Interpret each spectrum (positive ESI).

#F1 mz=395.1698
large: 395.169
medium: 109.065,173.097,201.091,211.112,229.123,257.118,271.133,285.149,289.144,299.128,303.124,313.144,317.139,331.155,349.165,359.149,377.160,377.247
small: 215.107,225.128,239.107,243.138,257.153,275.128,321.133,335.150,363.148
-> C20H27O8+; most likely C20H26O8 as [M+H]+. No structure assigned. RT 383 s.
Peak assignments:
- 109.065 C7H9O+
- 173.097 C12H13O+
- 201.091 C13H13O2+
- 211.112 C15H15O+
- 215.107 C14H15O2+
- 225.128 C16H17O+
- 229.123 C15H17O2+
- 243.138 C16H19O2+
- 257.118 C16H17O3+
- 257.153 C17H21O2+
- 271.133 C17H19O3+
- 275.128 C16H19O4+
- 285.149 C18H21O3+
- 289.144 C17H21O4+
- 299.128 C18H19O4+
- 303.124 C17H19O5+
- 313.144 C19H21O4+
- 317.139 C18H21O5+
- 321.133 C17H21O6+
- 331.155 C19H23O5+
- 335.150 C18H23O6+
- 349.165 C19H25O6+
- 359.149 C20H23O6+
- 377.160 C20H25O7+
- 395.169 C20H27O8+ (precursor)

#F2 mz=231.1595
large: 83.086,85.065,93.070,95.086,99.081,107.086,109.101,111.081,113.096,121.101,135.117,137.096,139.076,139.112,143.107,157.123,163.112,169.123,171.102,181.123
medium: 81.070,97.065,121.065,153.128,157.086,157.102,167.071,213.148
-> C12H23O4+; most likely C12H22O4 as [M+H]+. No structure assigned. RT 374 s.
Peak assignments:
- 81.070 C6H9+
- 83.086 C6H11+
- 85.065 C5H9O+
- 93.070 C7H9+
- 95.086 C7H11+
- 97.065 C6H9O+
- 99.081 C6H11O+
- 107.086 C8H11+
- 109.101 C8H13+
- 111.081 C7H11O+
- 113.096 C7H13O+
- 121.065 C8H9O+
- 121.101 C9H13+
- 135.117 C10H15+
- 137.096 C9H13O+
- 139.112 C9H15O+
- 143.107 C8H15O2+
- 153.128 C10H17O+
- 157.086 C8H13O3+
- 157.123 C9H17O2+
- 163.112 C11H15O+
- 169.123 C10H17O2+
- 171.102 C9H15O3+
- 181.123 C11H17O2+
- 213.148 C12H21O3+

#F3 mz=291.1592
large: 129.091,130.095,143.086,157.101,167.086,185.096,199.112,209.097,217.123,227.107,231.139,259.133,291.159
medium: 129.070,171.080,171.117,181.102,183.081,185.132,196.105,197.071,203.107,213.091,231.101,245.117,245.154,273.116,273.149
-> Ion formula C17H23O4+; adduct and structure open. RT 379 s.
Peak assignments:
- 129.070 C10H9+
- 129.091 C7H13O2+
- 143.086 C11H11+
- 157.101 C12H13+
- 171.080 C12H11O+
- 171.117 C13H15+
- 181.102 C14H13+
- 185.096 C13H13O+
- 199.112 C14H15O+
- 203.107 C13H15O2+
- 209.097 C15H13O+
- 213.091 C14H13O2+
- 217.123 C14H17O2+
- 227.107 C15H15O2+
- 231.101 C14H15O3+
- 231.139 C15H19O2+
- 245.117 C15H17O3+
- 245.154 C16H21O2+
- 259.133 C16H19O3+
- 273.149 C17H21O3+
- 291.159 C17H23O4+ (precursor)

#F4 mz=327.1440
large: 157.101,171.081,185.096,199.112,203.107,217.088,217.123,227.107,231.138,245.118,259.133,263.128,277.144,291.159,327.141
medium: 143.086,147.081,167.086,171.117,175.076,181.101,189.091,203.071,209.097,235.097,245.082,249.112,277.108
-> Best ion formula, uncertain: C16H23O7+. RT 382 s.
Peak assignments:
- 143.086 C11H11+
- 147.081 C10H11O+
- 157.101 C12H13+
- 167.086 C13H11+
- 171.081 C12H11O+
- 171.117 C13H15+
- 175.076 C11H11O2+
- 181.101 C14H13+
- 185.096 C13H13O+
- 189.091 C12H13O2+
- 199.112 C14H15O+
- 203.107 C13H15O2+
- 209.097 C15H13O+
- 217.123 C14H17O2+
- 227.107 C15H15O2+
- 231.138 C15H19O2+
- 235.097 C13H15O4+
- 245.082 C14H13O4+
- 245.118 C15H17O3+
- 249.112 C14H17O4+
- 263.128 C15H19O4+
- 277.108 C15H17O5+
- 327.141 C16H23O7+ (precursor)

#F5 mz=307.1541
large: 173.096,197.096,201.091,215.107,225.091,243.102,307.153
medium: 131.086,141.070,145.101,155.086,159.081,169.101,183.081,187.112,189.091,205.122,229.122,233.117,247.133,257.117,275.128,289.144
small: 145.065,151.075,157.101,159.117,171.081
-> Ion formula C17H23O5+; adduct and structure open. RT 398 s.
Peak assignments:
- 131.086 C10H11+
- 141.070 C11H9+
- 145.065 C10H9O+
- 145.101 C11H13+
- 151.075 C9H11O2+
- 155.086 C12H11+
- 157.101 C12H13+
- 159.081 C11H11O+
- 159.117 C12H15+
- 169.101 C13H13+
- 171.081 C12H11O+
- 173.096 C12H13O+
- 187.112 C13H15O+
- 189.091 C12H13O2+
- 197.096 C14H13O+
- 201.091 C13H13O2+
- 205.122 C13H17O2+
- 215.107 C14H15O2+
- 225.091 C15H13O2+
- 229.122 C15H17O2+
- 233.117 C14H17O3+
- 243.102 C15H15O3+
- 247.133 C15H19O3+
- 257.117 C16H17O3+
- 275.128 C16H19O4+
- 289.144 C17H21O4+
- 307.153 C17H23O5+ (precursor)

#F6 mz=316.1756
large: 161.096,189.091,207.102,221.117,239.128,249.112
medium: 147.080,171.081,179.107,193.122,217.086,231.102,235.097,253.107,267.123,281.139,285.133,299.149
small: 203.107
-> Ion formula C15H26NO6+; adduct and structure open. RT 396 s.
Peak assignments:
- 147.080 C10H11O+
- 161.096 C11H13O+
- 171.081 C12H11O+
- 179.107 C11H15O2+
- 189.091 C12H13O2+
- 193.122 C12H17O2+
- 203.107 C13H15O2+
- 207.102 C12H15O3+
- 217.086 C13H13O3+
- 221.117 C13H17O3+
- 231.102 C14H15O3+
- 235.097 C13H15O4+
- 239.128 C13H19O4+
- 249.112 C14H17O4+
- 253.107 C13H17O5+
- 267.123 C14H19O5+
- 281.139 C15H21O5+
- 285.133 C14H21O6+
- 299.149 C15H23O6+

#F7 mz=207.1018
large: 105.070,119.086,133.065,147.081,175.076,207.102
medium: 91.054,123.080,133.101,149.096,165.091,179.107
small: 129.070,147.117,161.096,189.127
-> Ion formula C12H15O3+; adduct and structure open. RT 386 s.
Peak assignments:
- 91.054 C7H7+
- 105.070 C8H9+
- 119.086 C9H11+
- 123.080 C8H11O+
- 129.070 C10H9+
- 133.065 C9H9O+
- 133.101 C10H13+
- 147.081 C10H11O+
- 149.096 C10H13O+
- 161.096 C11H13O+
- 165.091 C10H13O2+
- 175.076 C11H11O2+
- 179.107 C11H15O2+
- 207.102 C12H15O3+ (precursor)

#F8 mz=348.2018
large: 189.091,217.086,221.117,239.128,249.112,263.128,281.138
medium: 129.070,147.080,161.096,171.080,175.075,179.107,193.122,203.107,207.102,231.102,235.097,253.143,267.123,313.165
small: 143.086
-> C16H30NO7+; most likely C16H26O7 as [M+NH4]+. No structure assigned. RT 396 s.
Peak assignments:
- 129.070 C10H9+
- 143.086 C11H11+
- 147.080 C10H11O+
- 161.096 C11H13O+
- 171.080 C12H11O+
- 175.075 C11H11O2+
- 179.107 C11H15O2+
- 189.091 C12H13O2+
- 203.107 C13H15O2+
- 217.086 C13H13O3+
- 221.117 C13H17O3+
- 231.102 C14H15O3+
- 235.097 C13H15O4+
- 239.128 C13H19O4+
- 249.112 C14H17O4+
- 253.143 C14H21O4+
- 263.128 C15H19O4+
- 267.123 C14H19O5+
- 281.138 C15H21O5+
- 313.165 C16H25O6+

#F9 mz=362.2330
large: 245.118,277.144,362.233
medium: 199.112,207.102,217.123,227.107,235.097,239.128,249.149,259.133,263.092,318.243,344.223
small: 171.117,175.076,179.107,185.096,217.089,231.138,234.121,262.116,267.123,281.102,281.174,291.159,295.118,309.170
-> C21H32NO4+; most likely C21H31NO4 as [M+H]+. No structure assigned. RT 384 s.
Peak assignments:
- 171.117 C13H15+
- 175.076 C11H11O2+
- 179.107 C11H15O2+
- 185.096 C13H13O+
- 199.112 C14H15O+
- 207.102 C12H15O3+
- 217.123 C14H17O2+
- 231.138 C15H19O2+
- 235.097 C13H15O4+
- 239.128 C13H19O4+
- 245.118 C15H17O3+
- 249.149 C15H21O3+
- 259.133 C16H19O3+
- 277.144 C16H21O4+
- 281.174 C16H25O4+
- 291.159 C17H23O4+
- 318.243 C20H32NO2+
- 344.223 C21H30NO3+
- 362.233 C21H32NO4+ (precursor)

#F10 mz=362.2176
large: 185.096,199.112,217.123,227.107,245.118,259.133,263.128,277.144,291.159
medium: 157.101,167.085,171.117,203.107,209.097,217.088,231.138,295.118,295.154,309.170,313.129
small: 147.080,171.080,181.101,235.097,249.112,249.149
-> C17H32NO7+; most likely C17H28O7 as [M+NH4]+. No structure assigned. RT 378 s.
Peak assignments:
- 147.080 C10H11O+
- 157.101 C12H13+
- 167.085 C13H11+
- 171.080 C12H11O+
- 171.117 C13H15+
- 181.101 C14H13+
- 185.096 C13H13O+
- 199.112 C14H15O+
- 217.123 C14H17O2+
- 231.138 C15H19O2+
- 245.118 C15H17O3+
- 249.112 C14H17O4+
- 249.149 C15H21O3+
- 259.133 C16H19O3+
- 263.128 C15H19O4+
- 277.144 C16H21O4+
- 291.159 C17H23O4+
- 295.154 C16H23O5+
- 309.170 C17H25O5+

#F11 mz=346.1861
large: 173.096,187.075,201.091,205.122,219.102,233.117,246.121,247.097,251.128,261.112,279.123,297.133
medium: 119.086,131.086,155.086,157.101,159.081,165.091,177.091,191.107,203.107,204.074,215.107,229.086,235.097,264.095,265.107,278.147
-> C16H28NO7+; most likely C16H24O7 as [M+NH4]+. No structure assigned. RT 392 s.
Peak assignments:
- 119.086 C9H11+
- 131.086 C10H11+
- 155.086 C12H11+
- 157.101 C12H13+
- 159.081 C11H11O+
- 165.091 C10H13O2+
- 173.096 C12H13O+
- 177.091 C11H13O2+
- 187.075 C12H11O2+
- 201.091 C13H13O2+
- 203.107 C13H15O2+
- 205.122 C13H17O2+
- 215.107 C14H15O2+
- 219.102 C13H15O3+
- 229.086 C14H13O3+
- 233.117 C14H17O3+
- 235.097 C13H15O4+
- 247.097 C14H15O4+
- 251.128 C14H19O4+
- 261.112 C15H17O4+
- 265.107 C14H17O5+
- 279.123 C15H19O5+
- 297.133 C15H21O6+

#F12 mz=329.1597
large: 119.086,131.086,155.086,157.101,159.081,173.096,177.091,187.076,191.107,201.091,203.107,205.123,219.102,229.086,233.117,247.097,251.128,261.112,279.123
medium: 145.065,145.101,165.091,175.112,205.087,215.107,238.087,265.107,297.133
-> C16H25O7+; most likely C16H24O7 as [M+H]+. No structure assigned. RT 393 s.
Peak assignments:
- 119.086 C9H11+
- 131.086 C10H11+
- 145.065 C10H9O+
- 145.101 C11H13+
- 155.086 C12H11+
- 157.101 C12H13+
- 159.081 C11H11O+
- 165.091 C10H13O2+
- 173.096 C12H13O+
- 175.112 C12H15O+
- 177.091 C11H13O2+
- 191.107 C12H15O2+
- 201.091 C13H13O2+
- 203.107 C13H15O2+
- 205.123 C13H17O2+
- 215.107 C14H15O2+
- 219.102 C13H15O3+
- 229.086 C14H13O3+
- 233.117 C14H17O3+
- 247.097 C14H15O4+
- 251.128 C14H19O4+
- 261.112 C15H17O4+
- 265.107 C14H17O5+
- 279.123 C15H19O5+
- 297.133 C15H21O6+

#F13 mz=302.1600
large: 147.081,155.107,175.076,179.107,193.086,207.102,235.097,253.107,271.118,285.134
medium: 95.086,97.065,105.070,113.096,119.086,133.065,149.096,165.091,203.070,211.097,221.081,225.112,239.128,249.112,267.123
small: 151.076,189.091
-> C14H24NO6+; most likely C14H20O6 as [M+NH4]+. No structure assigned. RT 379 s.
Peak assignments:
- 95.086 C7H11+
- 97.065 C6H9O+
- 105.070 C8H9+
- 113.096 C7H13O+
- 119.086 C9H11+
- 133.065 C9H9O+
- 147.081 C10H11O+
- 149.096 C10H13O+
- 151.076 C9H11O2+
- 155.107 C9H15O2+
- 165.091 C10H13O2+
- 175.076 C11H11O2+
- 179.107 C11H15O2+
- 189.091 C12H13O2+
- 193.086 C11H13O3+
- 203.070 C12H11O3+
- 207.102 C12H15O3+
- 211.097 C11H15O4+
- 221.081 C12H13O4+
- 225.112 C12H17O4+
- 235.097 C13H15O4+
- 239.128 C13H19O4+
- 249.112 C14H17O4+
- 253.107 C13H17O5+
- 267.123 C14H19O5+
- 271.118 C13H19O6+
- 285.134 C14H21O6+

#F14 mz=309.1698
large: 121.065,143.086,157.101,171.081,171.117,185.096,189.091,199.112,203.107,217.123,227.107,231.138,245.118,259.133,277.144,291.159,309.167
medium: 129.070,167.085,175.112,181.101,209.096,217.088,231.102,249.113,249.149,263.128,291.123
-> No confident match or formula. RT 384 s.

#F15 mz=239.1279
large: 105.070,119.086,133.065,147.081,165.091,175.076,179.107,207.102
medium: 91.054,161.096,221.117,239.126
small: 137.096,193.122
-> Ion formula C13H19O4+; adduct and structure open. RT 392 s.
Peak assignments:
- 91.054 C7H7+
- 105.070 C8H9+
- 119.086 C9H11+
- 133.065 C9H9O+
- 137.096 C9H13O+
- 147.081 C10H11O+
- 161.096 C11H13O+
- 165.091 C10H13O2+
- 175.076 C11H11O2+
- 179.107 C11H15O2+
- 193.122 C12H17O2+
- 207.102 C12H15O3+
- 221.117 C13H17O3+
- 239.126 C13H19O4+ (precursor)

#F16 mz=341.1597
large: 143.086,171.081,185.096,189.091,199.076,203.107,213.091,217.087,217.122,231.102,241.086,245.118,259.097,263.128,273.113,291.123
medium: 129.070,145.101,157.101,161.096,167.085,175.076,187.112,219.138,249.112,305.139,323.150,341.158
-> Ion formula C17H25O7+; adduct and structure open. RT 397 s.
Peak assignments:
- 129.070 C10H9+
- 143.086 C11H11+
- 145.101 C11H13+
- 157.101 C12H13+
- 161.096 C11H13O+
- 167.085 C13H11+
- 171.081 C12H11O+
- 175.076 C11H11O2+
- 185.096 C13H13O+
- 187.112 C13H15O+
- 189.091 C12H13O2+
- 203.107 C13H15O2+
- 213.091 C14H13O2+
- 217.122 C14H17O2+
- 219.138 C14H19O2+
- 231.102 C14H15O3+
- 241.086 C15H13O3+
- 245.118 C15H17O3+
- 249.112 C14H17O4+
- 259.097 C15H15O4+
- 263.128 C15H19O4+
- 273.113 C16H17O4+
- 291.123 C16H19O5+
- 305.139 C17H21O5+
- 323.150 C17H23O6+
- 341.158 C17H25O7+ (precursor)

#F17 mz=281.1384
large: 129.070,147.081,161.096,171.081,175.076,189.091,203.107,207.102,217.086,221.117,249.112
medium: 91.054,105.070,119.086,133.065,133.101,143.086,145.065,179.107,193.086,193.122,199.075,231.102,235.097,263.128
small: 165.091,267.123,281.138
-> Ion formula C15H21O5+; adduct and structure open. RT 399 s.
Peak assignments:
- 91.054 C7H7+
- 105.070 C8H9+
- 119.086 C9H11+
- 129.070 C10H9+
- 133.065 C9H9O+
- 133.101 C10H13+
- 143.086 C11H11+
- 145.065 C10H9O+
- 147.081 C10H11O+
- 161.096 C11H13O+
- 165.091 C10H13O2+
- 171.081 C12H11O+
- 175.076 C11H11O2+
- 179.107 C11H15O2+
- 189.091 C12H13O2+
- 193.086 C11H13O3+
- 193.122 C12H17O2+
- 199.075 C13H11O2+
- 203.107 C13H15O2+
- 207.102 C12H15O3+
- 217.086 C13H13O3+
- 221.117 C13H17O3+
- 231.102 C14H15O3+
- 235.097 C13H15O4+
- 249.112 C14H17O4+
- 263.128 C15H19O4+
- 267.123 C14H19O5+
- 281.138 C15H21O5+ (precursor)

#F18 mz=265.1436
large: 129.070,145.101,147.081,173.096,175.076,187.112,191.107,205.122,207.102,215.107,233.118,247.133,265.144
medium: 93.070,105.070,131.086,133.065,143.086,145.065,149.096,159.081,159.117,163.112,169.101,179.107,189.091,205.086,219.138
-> Ion formula C15H21O4+; adduct and structure open. RT 392 s.
Peak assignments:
- 93.070 C7H9+
- 105.070 C8H9+
- 129.070 C10H9+
- 131.086 C10H11+
- 133.065 C9H9O+
- 143.086 C11H11+
- 145.065 C10H9O+
- 145.101 C11H13+
- 147.081 C10H11O+
- 149.096 C10H13O+
- 159.081 C11H11O+
- 159.117 C12H15+
- 163.112 C11H15O+
- 169.101 C13H13+
- 173.096 C12H13O+
- 175.076 C11H11O2+
- 179.107 C11H15O2+
- 187.112 C13H15O+
- 189.091 C12H13O2+
- 191.107 C12H15O2+
- 205.086 C12H13O3+
- 205.122 C13H17O2+
- 207.102 C12H15O3+
- 215.107 C14H15O2+
- 219.138 C14H19O2+
- 233.118 C14H17O3+
- 247.133 C15H19O3+
- 265.144 C15H21O4+ (precursor)

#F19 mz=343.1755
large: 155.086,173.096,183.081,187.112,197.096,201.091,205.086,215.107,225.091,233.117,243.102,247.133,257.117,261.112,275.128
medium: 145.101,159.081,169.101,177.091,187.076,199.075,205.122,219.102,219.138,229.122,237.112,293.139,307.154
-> C17H27O7+; most likely C17H26O7 as [M+H]+. No structure assigned. RT 377 s.
Peak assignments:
- 145.101 C11H13+
- 155.086 C12H11+
- 159.081 C11H11O+
- 169.101 C13H13+
- 173.096 C12H13O+
- 177.091 C11H13O2+
- 183.081 C13H11O+
- 187.076 C12H11O2+
- 187.112 C13H15O+
- 197.096 C14H13O+
- 205.122 C13H17O2+
- 215.107 C14H15O2+
- 219.138 C14H19O2+
- 225.091 C15H13O2+
- 229.122 C15H17O2+
- 233.117 C14H17O3+
- 237.112 C13H17O4+
- 243.102 C15H15O3+
- 247.133 C15H19O3+
- 257.117 C16H17O3+
- 261.112 C15H17O4+
- 275.128 C16H19O4+
- 293.139 C16H21O5+
- 307.154 C17H23O5+

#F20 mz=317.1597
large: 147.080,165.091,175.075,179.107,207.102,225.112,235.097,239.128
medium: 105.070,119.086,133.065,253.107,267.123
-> C15H25O7+; most likely C15H24O7 as [M+H]+. No structure assigned. RT 391 s.
Peak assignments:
- 105.070 C8H9+
- 119.086 C9H11+
- 133.065 C9H9O+
- 147.080 C10H11O+
- 165.091 C10H13O2+
- 179.107 C11H15O2+
- 207.102 C12H15O3+
- 225.112 C12H17O4+
- 235.097 C13H15O4+
- 239.128 C13H19O4+
- 253.107 C13H17O5+
- 267.123 C14H19O5+

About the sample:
Source given for the study: environmental samples
MS platform: Q Exactive
Preparation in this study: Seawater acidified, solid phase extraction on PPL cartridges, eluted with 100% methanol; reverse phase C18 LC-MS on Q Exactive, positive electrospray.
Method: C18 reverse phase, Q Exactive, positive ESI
Extract: solid phase extraction (PPL), methanol
Material: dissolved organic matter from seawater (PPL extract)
Title: Lab ETNP 2017 and 2018
Tags: DOM, marine metabolomes
